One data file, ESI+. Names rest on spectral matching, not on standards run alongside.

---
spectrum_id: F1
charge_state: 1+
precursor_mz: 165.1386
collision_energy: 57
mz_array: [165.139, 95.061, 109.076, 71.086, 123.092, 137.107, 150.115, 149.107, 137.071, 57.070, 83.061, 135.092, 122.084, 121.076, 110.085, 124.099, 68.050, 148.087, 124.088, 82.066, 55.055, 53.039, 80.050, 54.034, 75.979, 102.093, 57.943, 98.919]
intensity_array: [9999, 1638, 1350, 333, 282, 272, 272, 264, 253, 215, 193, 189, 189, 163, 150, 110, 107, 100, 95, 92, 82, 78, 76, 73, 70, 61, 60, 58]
annotation: ["C10H17N2+ precursor", "C5H7N2+ (C5H10 lost)", "C6H9N2+ (C4H8 lost)", "C5H11+ (C5H6N2 lost)", "C7H11N2+ (C3H6 lost)", "C8H13N2+ (C2H4 lost)", "C9H14N2+•", "C9H13N2+ (CH4 lost)", null, "C4H9+ (C6H8N2 lost)", "C4H7N2+ (C6H10 lost)", "C8H11N2+ (C2H6 lost)", "C7H10N2+•", "C7H9N2+ (C3H8 lost)", null, null, "C4H6N+ (C6H11N lost)", null, null, "C5H8N+ (C5H9N lost)", "C4H7+ (C6H10N2 lost)", "C4H5+ (C6H12N2 lost)", "C5H6N+ (C5H11N lost)", "C3H4N+ (C7H13N lost)", null, null, null, null]
Interpretation: Composition C10H17N2+; not identified further. RT = 54 s

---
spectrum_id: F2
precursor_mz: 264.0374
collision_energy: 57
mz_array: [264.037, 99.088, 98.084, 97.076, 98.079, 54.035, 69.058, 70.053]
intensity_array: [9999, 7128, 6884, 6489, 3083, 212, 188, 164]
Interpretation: No confident match or formula. RT = 54 s

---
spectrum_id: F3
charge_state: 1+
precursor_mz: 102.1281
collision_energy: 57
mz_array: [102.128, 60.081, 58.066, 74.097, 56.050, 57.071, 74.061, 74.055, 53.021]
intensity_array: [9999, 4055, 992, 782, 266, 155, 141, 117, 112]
annotation: ["C6H16N+ precursor", "C3H10N+ (C3H6 lost)", "C3H8N+ (C3H8 lost)", "C4H12N+ (C2H4 lost)", null, null, null, null, null]
Interpretation: Composition C6H16N+; not identified further. Likely class: Organonitrogen compounds. RT = 55 s

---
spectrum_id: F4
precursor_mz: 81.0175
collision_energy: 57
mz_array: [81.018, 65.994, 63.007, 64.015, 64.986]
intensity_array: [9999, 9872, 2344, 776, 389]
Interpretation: No annotation. RT = 55 s

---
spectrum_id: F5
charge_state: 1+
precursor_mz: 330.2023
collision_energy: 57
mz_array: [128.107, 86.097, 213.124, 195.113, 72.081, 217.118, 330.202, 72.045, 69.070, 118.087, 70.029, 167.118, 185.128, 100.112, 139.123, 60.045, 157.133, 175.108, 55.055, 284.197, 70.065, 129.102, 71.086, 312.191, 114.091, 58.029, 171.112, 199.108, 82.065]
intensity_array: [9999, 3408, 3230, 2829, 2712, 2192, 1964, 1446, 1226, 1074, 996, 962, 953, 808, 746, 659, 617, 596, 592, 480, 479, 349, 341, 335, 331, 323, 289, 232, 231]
annotation: ["C7H14NO+", "C5H12N+", "C10H17N2O3+ (C5H11NO2 lost)", "C10H15N2O2+ (C5H13NO3 lost)", "C4H10N+", "C9H17N2O4+ (C6H11NO lost)", "C15H28N3O5+ precursor", "C3H6NO+", "C5H9+", "C5H12NO2+", "C3H4NO+", "C9H15N2O+ (C6H13NO4 lost)", "C9H17N2O2+ (C6H11NO3 lost)", "C6H14N+", "C8H15N2+ (C7H13NO5 lost)", "C2H6NO+", "C8H17N2O+ (C7H11NO4 lost)", "C7H15N2O3+ (C8H13NO2 lost)", "C4H7+", null, "C4H8N+", null, null, null, null, null, null, null, null]
Interpretation: Likely formula C15H27N3O5 ([M+H]+, ion C15H28N3O5+). Likely class: Carboxylic acids and derivatives. RT = 55 s

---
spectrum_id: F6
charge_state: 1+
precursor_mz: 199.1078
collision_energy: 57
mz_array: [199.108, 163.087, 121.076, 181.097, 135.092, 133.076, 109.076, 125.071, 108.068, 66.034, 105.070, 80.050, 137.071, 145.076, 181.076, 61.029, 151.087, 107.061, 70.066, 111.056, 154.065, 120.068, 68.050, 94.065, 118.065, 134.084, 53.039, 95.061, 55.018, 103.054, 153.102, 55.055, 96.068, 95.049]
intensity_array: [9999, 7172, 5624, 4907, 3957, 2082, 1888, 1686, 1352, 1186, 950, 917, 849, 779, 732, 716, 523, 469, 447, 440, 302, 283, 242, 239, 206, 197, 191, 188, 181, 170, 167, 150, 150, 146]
annotation: ["C9H15N2O3+ precursor", "C9H11N2O+ (2 H2O lost)", "C7H9N2+ (C2H6O3 lost)", "C9H13N2O2+ (H2O lost)", "C8H11N2+ (CH2O2 + H2O lost)", "C8H9N2+ (CH6O3 lost)", "C6H9N2+ (C3H6O3 lost)", "C6H9N2O+ (C3H6O2 lost)", "C6H8N2+•", "C4H4N+ (C5H11NO3 lost)", "C8H9+ (CH6N2O3 lost)", "C5H6N+ (C4H9NO3 lost)", "C7H9N2O+ (C2H6O2 lost)", "C9H9N2+ (3 H2O lost)", null, "C2H5O2+ (C7H10N2O lost)", "C8H11N2O+ (CH4O2 lost)", "C6H7N2+ (C3H8O3 lost)", "C4H8N+ (C5H7NO3 lost)", "C5H7N2O+ (C4H8O2 lost)", null, null, null, null, null, null, null, null, null, null, null, null, null, null]
Interpretation: Likely formula C9H14N2O3 ([M+H]+, ion C9H15N2O3+). Likely class: Diazines. RT = 55 s.
Ranked candidates for C9H14N2O3 [M+H]+: 4-(6-methylpyrazin-2-yl)butane-1,2,3-triol, Cc1cncc(CC(O)C(O)CO)n1: 0.16; 2-Methyl-3-(2',3',4'-trihydroxybutyl)pyrazine, Cc1nccnc1CC(O)C(O)CO: 0.13; something else: 0.71

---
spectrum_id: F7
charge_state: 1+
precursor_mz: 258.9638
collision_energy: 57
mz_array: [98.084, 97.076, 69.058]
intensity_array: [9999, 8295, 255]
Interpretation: No annotation. RT = 56 s

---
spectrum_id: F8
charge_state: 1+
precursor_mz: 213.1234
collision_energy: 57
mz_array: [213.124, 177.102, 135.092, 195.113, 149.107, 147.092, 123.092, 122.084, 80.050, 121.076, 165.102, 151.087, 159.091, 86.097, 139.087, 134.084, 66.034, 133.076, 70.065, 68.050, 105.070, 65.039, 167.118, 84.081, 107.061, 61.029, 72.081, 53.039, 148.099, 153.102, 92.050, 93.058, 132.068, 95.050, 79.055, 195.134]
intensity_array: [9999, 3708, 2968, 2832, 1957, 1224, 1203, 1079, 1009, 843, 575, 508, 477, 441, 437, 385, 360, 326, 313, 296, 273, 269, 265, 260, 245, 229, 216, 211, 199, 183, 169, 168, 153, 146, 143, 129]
annotation: ["C10H17N2O3+ precursor", "C10H13N2O+ (2 H2O lost)", "C8H11N2+ (C2H6O3 lost)", "C10H15N2O2+ (H2O lost)", "C9H13N2+ (CH2O2 + H2O lost)", "C9H11N2+ (CH6O3 lost)", "C7H11N2+ (C3H6O3 lost)", "C7H10N2+•", "C5H6N+ (C5H11NO3 lost)", "C7H9N2+ (C3H8O3 lost)", "C9H13N2O+ (CH4O2 lost)", "C8H11N2O+ (C2H6O2 lost)", "C10H11N2+ (3 H2O lost)", "C5H12N+ (C5H5NO3 lost)", "C7H11N2O+ (C3H6O2 lost)", "C8H10N2+•", "C4H4N+ (C6H13NO3 lost)", "C8H9N2+ (C2H8O3 lost)", "C4H8N+ (C6H9NO3 lost)", "C4H6N+ (C6H11NO3 lost)", "C8H9+ (C2H8N2O3 lost)", "C5H5+ (C5H12N2O3 lost)", "C9H15N2O+ (CH2O2 lost)", "C5H10N+ (C5H7NO3 lost)", "C6H7N2+ (C4H10O3 lost)", "C2H5O2+ (C8H12N2O lost)", "C4H10N+ (C6H7NO3 lost)", "C4H5+ (C6H12N2O3 lost)", null, "C8H13N2O+ (C2H4O2 lost)", "C6H6N+ (C4H11NO3 lost)", null, null, null, null, null]
Interpretation: Composition C10H17N2O3+; not identified further. Likely class: Diazines. RT = 56 s

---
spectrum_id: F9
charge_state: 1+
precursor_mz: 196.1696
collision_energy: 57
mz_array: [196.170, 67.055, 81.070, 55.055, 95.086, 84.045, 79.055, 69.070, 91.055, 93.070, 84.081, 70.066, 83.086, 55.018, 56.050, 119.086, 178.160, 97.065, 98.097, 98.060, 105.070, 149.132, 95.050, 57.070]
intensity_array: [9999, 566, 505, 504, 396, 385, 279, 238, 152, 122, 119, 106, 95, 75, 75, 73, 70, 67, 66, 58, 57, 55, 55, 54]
annotation: ["C12H22NO+ precursor", "C5H7+ (C7H15NO lost)", "C6H9+ (C6H13NO lost)", "C4H7+ (C8H15NO lost)", "C7H11+ (C5H11NO lost)", "C4H6NO+ (C8H16 lost)", "C6H7+ (C6H15NO lost)", "C5H9+ (C7H13NO lost)", "C7H7+ (C5H15NO lost)", "C7H9+ (C5H13NO lost)", "C5H10N+ (C7H12O lost)", "C4H8N+ (C8H14O lost)", "C6H11+ (C6H11NO lost)", "C3H3O+ (C9H19N lost)", "C3H6N+ (C9H16O lost)", "C9H11+ (C3H11NO lost)", "C12H20N+ (H2O lost)", "C6H9O+ (C6H13N lost)", "C6H12N+ (C6H10O lost)", "C5H8NO+ (C7H14 lost)", "C8H9+ (C4H13NO lost)", "C11H17+ (CH5NO lost)", "C6H7O+ (C6H15N lost)", "C4H9+ (C8H13NO lost)"]
Interpretation: Likely formula C12H21NO ([M+H]+, ion C12H22NO+). RT = 57 s.
Ranked candidates for C12H21NO [M+H]+: 5-[(E)-oct-1-enyl]pyrrolidin-2-one, CCCCCCC=CC1CCC(=O)N1: 0.16; something else: 0.84

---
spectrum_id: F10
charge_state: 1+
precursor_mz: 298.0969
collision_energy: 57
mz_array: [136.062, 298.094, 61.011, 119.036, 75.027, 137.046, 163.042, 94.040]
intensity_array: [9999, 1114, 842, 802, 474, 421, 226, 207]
annotation: ["C5H6N5+ protonated adenine", null, "C2H5S+", "C5H3N4+ (C6H13NO3S lost)", "C3H7S+", "C5H5N4O+ (C6H11NO2S lost)", null, "C4H4N3+"]
Interpretation: Level 2: 5'-methylthioadenosine | C11H15N5O3S | [M+H]+ | CSCC1OC(n2cnc3c(N)ncnc32)C(O)C1O A positional isomer or stereoisomer could give the same spectrum. Class: Nucleosides, nucleotides, and analogues / 5-deoxyribonucleosides. RT = 57 s

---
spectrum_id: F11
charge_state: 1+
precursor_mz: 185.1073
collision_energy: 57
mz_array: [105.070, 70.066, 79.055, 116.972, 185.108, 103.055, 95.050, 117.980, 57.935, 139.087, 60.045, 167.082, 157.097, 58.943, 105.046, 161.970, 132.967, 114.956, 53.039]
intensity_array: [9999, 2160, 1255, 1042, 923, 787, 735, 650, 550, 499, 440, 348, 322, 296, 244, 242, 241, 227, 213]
annotation: ["C8H9+ (C4H4N2 lost)", "C4H8N+ (C8H5N lost)", "C6H7+ (C6H6N2 lost)", null, "C12H13N2+ precursor", "C8H7+ (C4H6N2 lost)", null, null, null, null, null, null, null, null, null, null, null, null, null]
Interpretation: Likely formula C12H13N2 ([M]+, ion C12H13N2+). RT = 57 s.
Ranked candidates for C12H13N2 [M]+: 1-[(3-methylphenyl)methyl]pyrazin-1-ium, Cc1cccc(C[n+]2ccncc2)c1: 0.43; 1-[(4-methylphenyl)methyl]pyrazin-1-ium, Cc1ccc(C[n+]2ccncc2)cc1: 0.14; 1-[(2-methylphenyl)methyl]pyrazin-1-ium, Cc1ccccc1C[n+]1ccncc1: 0.07; 1-(2-phenylethyl)pyrazin-1-ium, c1ccc(CC[n+]2ccncc2)cc1: 0.04; something else: 0.32

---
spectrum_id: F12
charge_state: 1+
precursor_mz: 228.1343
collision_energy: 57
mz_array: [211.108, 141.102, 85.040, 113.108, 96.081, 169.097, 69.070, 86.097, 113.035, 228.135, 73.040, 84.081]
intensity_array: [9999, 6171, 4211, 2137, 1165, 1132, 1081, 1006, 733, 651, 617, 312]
annotation: ["C10H15N2O3+ (NH3 lost)", "C7H13N2O+ (C3H5NO2 lost)", "C3H5N2O+ (C7H13NO2 lost)", "C6H13N2+ (C4H5NO3 lost)", "C6H10N+ (C4H8N2O3 lost)", "C8H13N2O2+ (C2H5NO lost)", "C5H9+ (C5H9N3O3 lost)", "C5H12N+ (C5H6N2O3 lost)", "C4H5N2O2+ (C6H13NO lost)", "C10H18N3O3+ precursor", "C2H5N2O+ (C8H13NO2 lost)", null]
Interpretation: Likely formula C10H17N3O3 ([M+H]+, ion C10H18N3O3+). Likely class: Carboxylic acids and derivatives. RT = 57 s.
Ranked candidates for C10H17N3O3 [M+H]+: Cordycedipeptide A, CCC(C)C1NC(=O)C(CC(N)=O)NC1=O: 0.39; CC(C)CC1NC(=O)C(CC(N)=O)NC1=O: 0.20; something else: 0.41

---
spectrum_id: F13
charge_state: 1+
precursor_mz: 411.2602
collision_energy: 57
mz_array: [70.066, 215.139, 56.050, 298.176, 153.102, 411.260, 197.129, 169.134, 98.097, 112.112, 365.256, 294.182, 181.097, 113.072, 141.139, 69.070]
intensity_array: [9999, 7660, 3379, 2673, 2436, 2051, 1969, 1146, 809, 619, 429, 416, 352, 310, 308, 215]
annotation: ["C4H8N+", "C10H19N2O3+ (C10H16N2O2 lost)", "C3H6N+", "C14H24N3O4+ (C6H11NO lost)", "C8H13N2O+", "C20H35N4O5+ precursor", "C10H17N2O2+", "C9H17N2O+", "C6H12N+", "C7H14N+", "C19H33N4O3+ (CH2O2 lost)", "C15H24N3O3+ (C5H11NO2 lost)", null, null, null, null]
Interpretation: Likely formula C20H34N4O5 ([M+H]+, ion C20H35N4O5+). Likely class: Polypeptides. RT = 57 s

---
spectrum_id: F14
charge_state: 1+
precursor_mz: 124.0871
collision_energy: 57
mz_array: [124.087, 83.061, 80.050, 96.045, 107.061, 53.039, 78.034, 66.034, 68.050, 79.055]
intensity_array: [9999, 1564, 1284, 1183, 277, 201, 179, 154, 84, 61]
annotation: ["C6H10N3+ precursor", "C4H7N2+ (C2H3N lost)", "C5H6N+ (CH4N2 lost)", null, "C6H7N2+ (NH3 lost)", "C4H5+ (C2H5N3 lost)", "C5H4N+ (CH6N2 lost)", "C4H4N+ (C2H6N2 lost)", "C4H6N+ (C2H4N2 lost)", null]
Interpretation: Composition C6H10N3+; not identified further. RT = 57 s

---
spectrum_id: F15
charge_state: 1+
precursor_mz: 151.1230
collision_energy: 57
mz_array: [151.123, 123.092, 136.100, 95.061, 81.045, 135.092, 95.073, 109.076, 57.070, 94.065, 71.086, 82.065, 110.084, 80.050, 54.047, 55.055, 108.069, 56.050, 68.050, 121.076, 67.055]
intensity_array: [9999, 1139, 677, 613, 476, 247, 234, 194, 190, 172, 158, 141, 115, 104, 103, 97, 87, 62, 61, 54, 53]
annotation: ["C9H15N2+ precursor", "C7H11N2+ (C2H4 lost)", "C8H12N2+•", "C5H7N2+ (C4H8 lost)", "C4H5N2+ (C5H10 lost)", "C8H11N2+ (CH4 lost)", null, "C6H9N2+ (C3H6 lost)", "C4H9+ (C5H6N2 lost)", "C6H8N+ (C3H7N lost)", "C5H11+ (C4H4N2 lost)", "C5H8N+ (C4H7N lost)", null, "C5H6N+ (C4H9N lost)", null, "C4H7+ (C5H8N2 lost)", null, "C3H6N+ (C6H9N lost)", "C4H6N+ (C5H9N lost)", "C7H9N2+ (C2H6 lost)", "C5H7+ (C4H8N2 lost)"]
Interpretation: Composition C9H15N2+; not identified further. RT = 58 s.
Ranked candidates for C9H14N2 [M+H]+: 2,5-diethyl-3-methylpyrazine, CCc1cnc(CC)c(C)n1: 0.18; Diethylmethyl pyrazine, CCc1ncc(C)nc1CC: 0.10; 3,5-diethyl-2-methylpyrazine, CCc1cnc(C)c(CC)n1: 0.07; 2-ethyl-3,5,6-trimethylpyrazine, CCc1nc(C)c(C)nc1C: 0.04; something else: 0.61

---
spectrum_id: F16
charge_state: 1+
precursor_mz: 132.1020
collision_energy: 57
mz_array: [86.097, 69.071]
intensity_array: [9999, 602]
annotation: ["C5H12N+ (CH2O2 lost)", "C5H9+ (CH5NO2 lost)"]
Interpretation: Composition C6H14NO2+; not identified further. Likely class: Carboxylic acids and derivatives. Possibly formed in the source. RT = 58 s

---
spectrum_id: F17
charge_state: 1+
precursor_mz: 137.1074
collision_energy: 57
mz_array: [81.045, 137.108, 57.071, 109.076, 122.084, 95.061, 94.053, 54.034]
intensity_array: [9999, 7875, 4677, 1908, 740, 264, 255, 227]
annotation: ["C4H5N2+ (C4H8 lost)", "C8H13N2+ precursor", "C4H9+ (C4H4N2 lost)", "C6H9N2+ (C2H4 lost)", null, null, null, null]
Interpretation: Composition C8H13N2+; not identified further. RT = 58 s

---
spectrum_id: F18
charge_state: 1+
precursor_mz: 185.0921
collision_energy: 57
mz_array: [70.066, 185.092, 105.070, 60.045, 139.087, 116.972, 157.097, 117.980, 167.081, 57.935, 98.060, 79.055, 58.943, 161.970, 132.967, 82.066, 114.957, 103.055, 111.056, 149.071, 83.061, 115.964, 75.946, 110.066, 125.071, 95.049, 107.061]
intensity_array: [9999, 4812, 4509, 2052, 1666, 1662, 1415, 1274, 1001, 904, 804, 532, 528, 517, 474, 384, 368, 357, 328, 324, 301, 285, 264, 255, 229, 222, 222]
annotation: ["C4H8N+ (C4H5NO3 lost)", "C8H13N2O3+ precursor", null, "C2H6NO+ (C6H7NO2 lost)", "C7H11N2O+ (CH2O2 lost)", null, "C7H13N2O2+ (CO lost)", null, "C8H11N2O2+ (H2O lost)", null, "C5H8NO+ (C3H5NO2 lost)", "C6H7+ (C2H6N2O3 lost)", null, null, null, null, null, null, null, null, null, null, null, null, null, null, null]
Interpretation: Composition C8H13N2O3+; not identified further. RT = 59 s.
Ranked candidates for C8H12N2O3 [M+H]+: O=C1NC(CO)C(=O)N2CCCC12: 0.46; O=C1C(CO)NC(=O)N2CCCC12: 0.05; something else: 0.49

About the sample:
Acquired on: Thermo Q Exactive HF hybrid Orbitrap
Medium: Brain Heart Infusion
Treatment: Lofexidinehydrochloride
Run type: medium control
Dose: 20 µM
Material: bacterial growth medium
Run details: sample source: bacterial growth media
Study: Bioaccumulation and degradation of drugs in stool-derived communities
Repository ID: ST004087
